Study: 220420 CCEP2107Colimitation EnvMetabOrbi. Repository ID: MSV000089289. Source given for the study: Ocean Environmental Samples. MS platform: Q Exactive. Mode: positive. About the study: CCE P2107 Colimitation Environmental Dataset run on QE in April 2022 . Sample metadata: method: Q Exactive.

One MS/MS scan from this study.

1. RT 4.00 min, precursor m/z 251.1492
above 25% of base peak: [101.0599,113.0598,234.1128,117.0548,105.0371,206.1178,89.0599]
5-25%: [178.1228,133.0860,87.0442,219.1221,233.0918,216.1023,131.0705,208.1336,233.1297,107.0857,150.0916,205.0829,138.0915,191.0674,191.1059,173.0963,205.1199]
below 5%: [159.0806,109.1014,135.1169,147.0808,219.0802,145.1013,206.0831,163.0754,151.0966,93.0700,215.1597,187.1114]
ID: Fragment formulas: 117.0548 C5H9O3+, 113.0598 C6H9O2+, 101.0599 C5H9O2+, 89.0599 C4H9O2+. Likely formula C11H22O6 ([M+H]+, ion C11H23O6+). Estimated probability 0.98.
